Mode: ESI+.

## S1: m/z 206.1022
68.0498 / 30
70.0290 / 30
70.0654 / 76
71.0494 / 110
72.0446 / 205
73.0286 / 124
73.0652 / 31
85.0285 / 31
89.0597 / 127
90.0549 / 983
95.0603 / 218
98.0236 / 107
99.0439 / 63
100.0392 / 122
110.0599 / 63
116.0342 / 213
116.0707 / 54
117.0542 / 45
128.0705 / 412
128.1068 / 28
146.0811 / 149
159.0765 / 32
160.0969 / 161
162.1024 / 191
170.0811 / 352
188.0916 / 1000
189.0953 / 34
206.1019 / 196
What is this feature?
Likely formula C8H15NO5 ([M+H]+, ion C8H16NO5+). Class: Carboxylic acids and derivatives. Retention 24 s.
Ranked candidates for C8H15NO5 [M+H]+: 3-[(2,3-dihydroxy-3-methylbutanoyl)amino]propanoic acid, CC(C)(O)C(O)C(=O)NCCC(=O)O 0.12; 3-[(2,4-dihydroxy-3-methylbutanoyl)amino]propanoic acid, CC(CO)C(O)C(=O)NCCC(=O)O 0.05; not listed 0.83
Peak formulas, by exact mass: 206.1019: precursor; 188.0916: C8H14NO4+ loss of H2O; 170.0811: C8H12NO3+ loss of 2 H2O; 160.0969: C7H14NO3+ loss of CH2O2; 146.0811: C6H12NO3+ loss of C2H4O2; 128.0705: C6H10NO2+ loss of C2H6O3; 117.0542: C5H9O3+ loss of C3H7NO2; 116.0707: C5H10NO2+ loss of C3H6O3; 116.0342: C4H6NO3+ loss of C4H10O2; 110.0599: C6H8NO+ loss of C2H8O4; 100.0392: C4H6NO2+; 99.0439: C5H7O2+; 98.0236: C4H4NO2+; 90.0549: C3H8NO2+; 89.0597: C4H9O2+; 73.0286: C3H5O2+; 72.0446: C3H6NO+; 71.0494: C4H7O+; 70.0654: C4H8N+

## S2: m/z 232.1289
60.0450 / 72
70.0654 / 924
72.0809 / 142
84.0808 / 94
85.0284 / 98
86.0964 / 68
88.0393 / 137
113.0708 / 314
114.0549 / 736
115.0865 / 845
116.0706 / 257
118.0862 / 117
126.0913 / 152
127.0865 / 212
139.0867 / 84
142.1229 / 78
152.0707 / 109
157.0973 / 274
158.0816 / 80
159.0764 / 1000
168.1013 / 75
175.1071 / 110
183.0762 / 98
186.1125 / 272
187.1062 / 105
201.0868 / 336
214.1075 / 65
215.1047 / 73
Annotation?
Likely formula C9H17N3O4 ([M+H]+, ion C9H18N3O4+). Class: Carboxylic acids and derivatives. Retention 24 s.
Ranked candidates for C9H17N3O4 [M+H]+: CNC(=O)NCCCC(NC(C)=O)C(=O)O (in silico) 0.13; 5-(carbamoylamino)-2-(propanoylamino)pentanoic acid, CCC(=O)NC(CCCNC(N)=O)C(=O)O (in silico) 0.09; not listed 0.78
Peak formulas, by exact mass: 201.0868: C8H13N2O4+ loss of CH5N; 183.0762: C8H11N2O3+ loss of CH7NO; 175.1071: C7H15N2O3+ loss of C2H3NO; 159.0764: C6H11N2O3+ loss of C3H7NO; 158.0816: C7H12NO3+ loss of C2H6N2O; 157.0973: C7H13N2O2+ loss of C2H5NO2; 152.0707: C8H10NO2+ loss of CH8N2O2; 142.1229: C8H16NO+ loss of CH2N2O3; 139.0867: C7H11N2O+ loss of C2H7NO3; 127.0865: C6H11N2O+; 126.0913: C7H12NO+; 118.0862: C5H12NO2+; 116.0706: C5H10NO2+; 115.0865: C5H11N2O+; 114.0549: C5H8NO2+; 113.0708: C5H9N2O+; 88.0393: C3H6NO2+; 86.0964: C5H12N+; 85.0284: C4H5O2+; 84.0808: C5H10N+; 72.0809: C4H10N+; 70.0654: C4H8N+; 60.0450: C2H6NO+

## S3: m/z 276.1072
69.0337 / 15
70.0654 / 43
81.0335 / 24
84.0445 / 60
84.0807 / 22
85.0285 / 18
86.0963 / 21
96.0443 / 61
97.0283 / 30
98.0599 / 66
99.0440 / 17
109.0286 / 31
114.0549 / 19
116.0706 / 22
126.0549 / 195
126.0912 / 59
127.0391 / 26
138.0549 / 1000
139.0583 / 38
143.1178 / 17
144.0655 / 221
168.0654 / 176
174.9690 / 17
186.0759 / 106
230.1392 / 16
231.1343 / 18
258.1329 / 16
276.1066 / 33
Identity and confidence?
The ion is C11H18NO7+. Class: Organooxygen compounds. Retention 27 s.
Peak formulas, by exact mass: 276.1066: precursor; 186.0759: C8H12NO4+ loss of C3H6O3; 168.0654: C8H10NO3+; 144.0655: C6H10NO3+; 138.0549: C7H8NO2+; 126.0912: C7H12NO+; 126.0549: C6H8NO2+; 98.0599: C5H8NO+; 96.0443: C5H6NO+; 84.0445: C4H6NO+; 70.0654: C4H8N+

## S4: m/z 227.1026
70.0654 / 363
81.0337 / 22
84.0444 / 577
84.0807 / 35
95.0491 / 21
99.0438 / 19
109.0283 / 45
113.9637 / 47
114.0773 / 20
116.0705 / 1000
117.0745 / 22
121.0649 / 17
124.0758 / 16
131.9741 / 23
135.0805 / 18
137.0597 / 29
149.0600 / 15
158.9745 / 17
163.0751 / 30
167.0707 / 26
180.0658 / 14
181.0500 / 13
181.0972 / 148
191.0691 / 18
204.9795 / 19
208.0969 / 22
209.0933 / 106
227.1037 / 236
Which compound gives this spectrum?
[M+H]+, C10H14N2O4, O=C1CCC(C(=O)N2CCCC2C(=O)O)N1, PyroGlu-Pro [level 2]. (Organic acids and derivatives / Carboxylic acids and derivatives). Retention 27 s.
Peak formulas, by exact mass: 227.1037: precursor; 181.0972: C9H13N2O2+ loss of CH2O2; 180.0658: C9H10NO3+ loss of CH5NO; 167.0707: C9H11O3+ loss of CH4N2O; 116.0705: C5H10NO2+; 84.0807: C5H10N+; 84.0444: C4H6NO+ (*C1CCC(=O)N1); 70.0654: C4H8N+ pyrrolinium (proline/pyrrolidine immonium)

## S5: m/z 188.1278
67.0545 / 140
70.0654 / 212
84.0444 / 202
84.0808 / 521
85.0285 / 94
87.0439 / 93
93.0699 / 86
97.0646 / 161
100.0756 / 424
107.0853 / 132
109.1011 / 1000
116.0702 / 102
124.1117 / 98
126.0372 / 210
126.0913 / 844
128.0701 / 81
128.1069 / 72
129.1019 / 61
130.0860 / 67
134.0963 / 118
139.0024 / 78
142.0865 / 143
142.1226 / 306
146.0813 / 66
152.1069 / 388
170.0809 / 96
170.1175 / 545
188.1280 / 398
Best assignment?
The ion is C9H18NO3+. Retention 29 s.
Peak formulas, by exact mass: 188.1280: precursor; 170.1175: C9H16NO2+ loss of H2O; 152.1069: C9H14NO+ loss of 2 H2O; 146.0813: C6H12NO3+ loss of C3H6; 142.1226: C8H16NO+ loss of CH2O2; 142.0865: C7H12NO2+ loss of C2H6O; 134.0963: C9H12N+ loss of 3 H2O; 130.0860: C6H12NO2+ loss of C3H6O; 128.1069: C7H14NO+ loss of C2H4O2; 128.0701: C6H10NO2+ loss of C3H8O; 126.0913: C7H12NO+ loss of C2H6O2; 124.1117: C8H14N+ loss of CH2O2 + H2O; 116.0702: C5H10NO2+ loss of C4H8O; 109.1011: C8H13+ loss of CH5NO3; 107.0853: C8H11+ loss of CH7NO3; 100.0756: C5H10NO+ loss of C4H8O2; 97.0646: C6H9O+ loss of C3H9NO2; 93.0699: C7H9+ loss of C2H9NO3; 87.0439: C4H7O2+; 85.0285: C4H5O2+; 84.0808: C5H10N+; 84.0444: C4H6NO+; 70.0654: C4H8N+; 67.0545: C5H7+

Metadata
Organism or sample type: Homo sapiens
Instrument: Q Exactive
Preparation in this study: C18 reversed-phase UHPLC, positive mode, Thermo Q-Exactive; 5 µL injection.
Time: 10:00
Method: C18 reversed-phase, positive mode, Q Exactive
Study: SEED - - part 1 Jan 2018
